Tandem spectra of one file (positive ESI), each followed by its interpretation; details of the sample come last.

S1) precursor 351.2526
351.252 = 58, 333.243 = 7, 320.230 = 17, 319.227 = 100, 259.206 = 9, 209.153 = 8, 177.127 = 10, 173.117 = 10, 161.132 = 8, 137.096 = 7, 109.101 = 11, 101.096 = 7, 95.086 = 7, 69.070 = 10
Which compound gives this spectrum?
Composition C21H35O4+; not identified further. Confidence 1.00. It comes off at 1280 s.
Annotated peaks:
  69.070 C5H9+
  95.086 C7H11+
  101.096 C6H13O+
  109.101 C8H13+
  137.096 C9H13O+
  161.132 C12H17+
  173.117 C9H17O3+
  177.127 C12H17O+
  209.153 C13H21O2+
  259.206 C18H27O+
  319.227 C20H31O3+
  333.243 C21H33O3+
  351.252 precursor

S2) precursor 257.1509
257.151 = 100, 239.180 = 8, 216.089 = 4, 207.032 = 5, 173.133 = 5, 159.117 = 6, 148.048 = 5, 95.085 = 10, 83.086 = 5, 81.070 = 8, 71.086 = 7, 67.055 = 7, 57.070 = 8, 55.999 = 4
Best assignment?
Composition C15H22NaO2+; not identified further. Another ion of the same compound would help confirm this. Confidence 0.97. It comes off at 1281 s.
Annotated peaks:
  57.070 C4H9+
  67.055 C5H7+
  71.086 C5H11+
  81.070 C6H9+
  83.086 C6H11+
  95.085 C7H11+
  159.117 C12H15+
  173.133 C13H17+
  257.151 precursor

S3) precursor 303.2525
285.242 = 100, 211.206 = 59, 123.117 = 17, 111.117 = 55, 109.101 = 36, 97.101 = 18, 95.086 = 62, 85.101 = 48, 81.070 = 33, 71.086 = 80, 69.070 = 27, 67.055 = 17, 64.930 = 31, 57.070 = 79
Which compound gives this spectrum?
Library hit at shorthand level: MG 14:0 | C17H34O4 | [M+H]+. The spectrum gives chain length, not branching or attachment site. It comes off at 1284 s.
Annotated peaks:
  57.070 C4H9+
  67.055 C5H7+
  69.070 C5H9+
  71.086 C5H11+
  81.070 C6H9+
  85.101 C6H13+
  95.086 C7H11+
  97.101 C7H13+
  109.101 C8H13+
  111.117 C8H15+
  123.117 C9H15+
  211.206 C14H27O+
  285.242 C17H33O3+

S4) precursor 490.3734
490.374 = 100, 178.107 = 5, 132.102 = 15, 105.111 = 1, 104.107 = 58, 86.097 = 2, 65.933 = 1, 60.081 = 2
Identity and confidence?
Composition C26H52NO7+; not identified further. Confidence 0.99. It comes off at 1285 s.
Annotated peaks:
  86.097 C5H12N+
  104.107 C5H14NO+
  132.102 C6H14NO2+
  178.107 C7H16NO4+
  490.374 precursor

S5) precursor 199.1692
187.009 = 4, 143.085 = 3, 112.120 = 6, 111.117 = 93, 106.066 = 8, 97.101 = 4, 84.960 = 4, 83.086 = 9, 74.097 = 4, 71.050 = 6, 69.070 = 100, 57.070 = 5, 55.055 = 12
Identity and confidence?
Composition C12H23O2+; not identified further. Confidence 1.00. It comes off at 1288 s.
Annotated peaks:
  55.055 C4H7+
  57.070 C4H9+
  69.070 C5H9+
  71.050 C4H7O+
  83.086 C6H11+
  111.117 C8H15+

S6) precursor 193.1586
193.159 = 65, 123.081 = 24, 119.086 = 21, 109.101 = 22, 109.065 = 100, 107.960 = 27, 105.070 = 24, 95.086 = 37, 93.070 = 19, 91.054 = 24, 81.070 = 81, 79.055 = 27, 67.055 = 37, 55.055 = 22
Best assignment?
Composition C13H21O+; not identified further. Confidence 1.00. It comes off at 1288 s.
Annotated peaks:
  55.055 C4H7+
  67.055 C5H7+
  79.055 C6H7+
  81.070 C6H9+
  91.054 C7H7+
  93.070 C7H9+
  95.086 C7H11+
  105.070 C8H9+
  109.065 C7H9O+
  109.101 C8H13+
  119.086 C9H11+
  123.081 C8H11O+
  193.159 precursor

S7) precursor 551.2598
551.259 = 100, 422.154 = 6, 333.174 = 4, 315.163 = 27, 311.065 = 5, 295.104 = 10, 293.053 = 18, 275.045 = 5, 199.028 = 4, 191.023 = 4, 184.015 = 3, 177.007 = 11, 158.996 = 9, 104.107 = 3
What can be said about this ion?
Not annotated. It comes off at 1289 s.

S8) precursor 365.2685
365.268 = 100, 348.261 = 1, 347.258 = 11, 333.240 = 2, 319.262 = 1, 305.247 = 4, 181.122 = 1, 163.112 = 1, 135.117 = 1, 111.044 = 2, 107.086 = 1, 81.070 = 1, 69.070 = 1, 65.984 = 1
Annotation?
Composition C22H37O4+; not identified further. Confidence 0.98. It comes off at 1290 s.
Annotated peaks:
  69.070 C5H9+
  81.070 C6H9+
  107.086 C8H11+
  111.044 C6H7O2+
  135.117 C10H15+
  163.112 C11H15O+
  181.122 C11H17O2+
  305.247 C20H33O2+
  347.258 C22H35O3+
  365.268 precursor

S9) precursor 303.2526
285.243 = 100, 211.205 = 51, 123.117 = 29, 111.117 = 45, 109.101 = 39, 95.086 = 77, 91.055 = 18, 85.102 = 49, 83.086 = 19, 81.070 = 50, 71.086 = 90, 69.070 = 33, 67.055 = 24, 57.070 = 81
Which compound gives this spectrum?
C17H34O4, [M+H]+: MG 14:0 or an isomer (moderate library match). It comes off at 1294 s.
Annotated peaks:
  57.070 C4H9+
  67.055 C5H7+
  69.070 C5H9+
  71.086 C5H11+
  81.070 C6H9+
  83.086 C6H11+
  85.102 C6H13+
  95.086 C7H11+
  109.101 C8H13+
  111.117 C8H15+
  123.117 C9H15+
  211.205 C14H27O+
  285.243 C17H33O3+

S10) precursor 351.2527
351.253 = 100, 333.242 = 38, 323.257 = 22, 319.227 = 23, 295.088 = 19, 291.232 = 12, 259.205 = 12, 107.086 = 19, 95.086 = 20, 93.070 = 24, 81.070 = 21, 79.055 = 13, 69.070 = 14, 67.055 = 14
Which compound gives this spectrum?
Composition C21H35O4+; not identified further. Confidence 0.99. It comes off at 1294 s.
Annotated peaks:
  67.055 C5H7+
  69.070 C5H9+
  79.055 C6H7+
  81.070 C6H9+
  93.070 C7H9+
  95.086 C7H11+
  107.086 C8H11+
  259.205 C18H27O+
  291.232 C19H31O2+
  319.227 C20H31O3+
  333.242 C21H33O3+
  351.253 precursor

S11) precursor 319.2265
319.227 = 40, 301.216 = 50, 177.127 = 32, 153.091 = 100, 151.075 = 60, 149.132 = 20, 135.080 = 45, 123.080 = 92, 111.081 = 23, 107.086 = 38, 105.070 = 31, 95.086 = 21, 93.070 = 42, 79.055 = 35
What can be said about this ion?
Composition C20H31O3+; not identified further. Confidence 0.99. It comes off at 1295 s.
Annotated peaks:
  79.055 C6H7+
  93.070 C7H9+
  95.086 C7H11+
  105.070 C8H9+
  107.086 C8H11+
  111.081 C7H11O+
  123.080 C8H11O+
  135.080 C9H11O+
  149.132 C11H17+
  151.075 C9H11O2+
  153.091 C9H13O2+
  177.127 C12H17O+
  301.216 C20H29O2+
  319.227 precursor

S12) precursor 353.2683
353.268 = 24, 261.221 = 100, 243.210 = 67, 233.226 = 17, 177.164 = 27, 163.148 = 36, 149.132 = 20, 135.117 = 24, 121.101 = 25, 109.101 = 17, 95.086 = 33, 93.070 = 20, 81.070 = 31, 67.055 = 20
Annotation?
Composition C21H37O4+; not identified further. Confidence 1.00. It comes off at 1295 s.
Annotated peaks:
  67.055 C5H7+
  81.070 C6H9+
  93.070 C7H9+
  95.086 C7H11+
  109.101 C8H13+
  121.101 C9H13+
  135.117 C10H15+
  149.132 C11H17+
  163.148 C12H19+
  177.164 C13H21+
  233.226 C17H29+
  243.210 C18H27+
  261.221 C18H29O+
  353.268 precursor

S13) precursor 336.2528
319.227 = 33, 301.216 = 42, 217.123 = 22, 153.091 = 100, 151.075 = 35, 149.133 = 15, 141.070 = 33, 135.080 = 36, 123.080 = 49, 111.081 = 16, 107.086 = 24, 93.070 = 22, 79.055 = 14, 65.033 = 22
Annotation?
Composition C20H34NO3+; not identified further. Confidence 1.00. It comes off at 1295 s.
Annotated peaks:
  79.055 C6H7+
  93.070 C7H9+
  107.086 C8H11+
  111.081 C7H11O+
  123.080 C8H11O+
  135.080 C9H11O+
  141.070 C11H9+
  149.133 C11H17+
  151.075 C9H11O2+
  153.091 C9H13O2+
  301.216 C20H29O2+
  319.227 C20H31O3+

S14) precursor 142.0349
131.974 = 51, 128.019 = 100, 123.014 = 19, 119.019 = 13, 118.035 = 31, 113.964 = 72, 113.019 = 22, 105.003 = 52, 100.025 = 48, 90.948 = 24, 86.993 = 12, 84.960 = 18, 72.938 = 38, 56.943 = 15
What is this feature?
Not annotated. It comes off at 1298 s.

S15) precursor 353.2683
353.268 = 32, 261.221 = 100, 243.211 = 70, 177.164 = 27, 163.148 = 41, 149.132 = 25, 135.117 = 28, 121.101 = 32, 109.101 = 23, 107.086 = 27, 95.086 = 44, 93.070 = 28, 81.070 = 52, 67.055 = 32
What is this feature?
Composition C21H37O4+; not identified further. Confidence 1.00. It comes off at 1305 s.
Annotated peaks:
  67.055 C5H7+
  81.070 C6H9+
  93.070 C7H9+
  95.086 C7H11+
  107.086 C8H11+
  109.101 C8H13+
  121.101 C9H13+
  135.117 C10H15+
  149.132 C11H17+
  163.148 C12H19+
  177.164 C13H21+
  243.211 C18H27+
  261.221 C18H29O+
  353.268 precursor

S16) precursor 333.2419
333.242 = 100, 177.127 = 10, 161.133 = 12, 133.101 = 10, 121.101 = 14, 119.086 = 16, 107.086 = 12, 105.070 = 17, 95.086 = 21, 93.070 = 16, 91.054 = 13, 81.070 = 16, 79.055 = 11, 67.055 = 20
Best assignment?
Composition C21H33O3+; not identified further. Confidence 0.99. It comes off at 1308 s.
Annotated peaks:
  67.055 C5H7+
  79.055 C6H7+
  81.070 C6H9+
  91.054 C7H7+
  93.070 C7H9+
  95.086 C7H11+
  105.070 C8H9+
  107.086 C8H11+
  119.086 C9H11+
  121.101 C9H13+
  133.101 C10H13+
  161.133 C12H17+
  177.127 C12H17O+
  333.242 precursor

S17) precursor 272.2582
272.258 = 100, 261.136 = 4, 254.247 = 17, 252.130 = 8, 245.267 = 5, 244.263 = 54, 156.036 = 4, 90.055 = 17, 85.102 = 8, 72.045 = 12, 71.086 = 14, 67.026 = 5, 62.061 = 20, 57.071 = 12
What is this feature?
Likely formula C16H33NO2 ([M+H]+, ion C16H34NO2+). Confidence 0.85. It comes off at 1312 s.
Annotated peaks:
  57.071 C4H9+
  62.061 C2H8NO+
  71.086 C5H11+
  72.045 C3H6NO+
  85.102 C6H13+
  90.055 C3H8NO2+
  244.263 C15H34NO+
  254.247 C16H32NO+
  272.258 precursor

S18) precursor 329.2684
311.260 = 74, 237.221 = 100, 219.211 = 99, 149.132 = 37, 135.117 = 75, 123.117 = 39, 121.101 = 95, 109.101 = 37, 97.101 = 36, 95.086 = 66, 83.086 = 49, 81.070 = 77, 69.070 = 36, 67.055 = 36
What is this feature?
Likely formula C19H36O4 ([M+H]+, ion C19H37O4+). Likely class: Glycerolipids. Confidence 0.96. It comes off at 1312 s.
Annotated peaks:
  67.055 C5H7+
  69.070 C5H9+
  81.070 C6H9+
  83.086 C6H11+
  95.086 C7H11+
  97.101 C7H13+
  109.101 C8H13+
  121.101 C9H13+
  123.117 C9H15+
  135.117 C10H15+
  149.132 C11H17+
  219.211 C16H27+
  237.221 C16H29O+
  311.260 C19H35O3+

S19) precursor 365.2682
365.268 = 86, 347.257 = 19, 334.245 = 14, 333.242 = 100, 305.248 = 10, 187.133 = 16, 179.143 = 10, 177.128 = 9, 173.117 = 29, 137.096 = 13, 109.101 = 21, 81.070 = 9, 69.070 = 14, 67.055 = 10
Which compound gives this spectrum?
Composition C22H37O4+; not identified further. Confidence 0.97. It comes off at 1314 s.
Annotated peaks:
  67.055 C5H7+
  69.070 C5H9+
  81.070 C6H9+
  109.101 C8H13+
  137.096 C9H13O+
  173.117 C9H17O3+
  177.128 C12H17O+
  179.143 C12H19O+
  187.133 C10H19O3+
  305.248 C20H33O2+
  333.242 C21H33O3+
  365.268 precursor

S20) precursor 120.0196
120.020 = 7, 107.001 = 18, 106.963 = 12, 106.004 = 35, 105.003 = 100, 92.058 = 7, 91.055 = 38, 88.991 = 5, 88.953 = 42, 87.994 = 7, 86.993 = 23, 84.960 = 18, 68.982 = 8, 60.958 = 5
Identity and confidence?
No annotation. It comes off at 1315 s.

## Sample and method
Organism or sample type: Pavona decussata
MS platform: ThermoTM Q-ExactiveTM mass spectrometer
Preparation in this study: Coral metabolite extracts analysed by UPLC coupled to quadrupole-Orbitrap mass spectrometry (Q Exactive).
Sample metadata: material: coral
Project: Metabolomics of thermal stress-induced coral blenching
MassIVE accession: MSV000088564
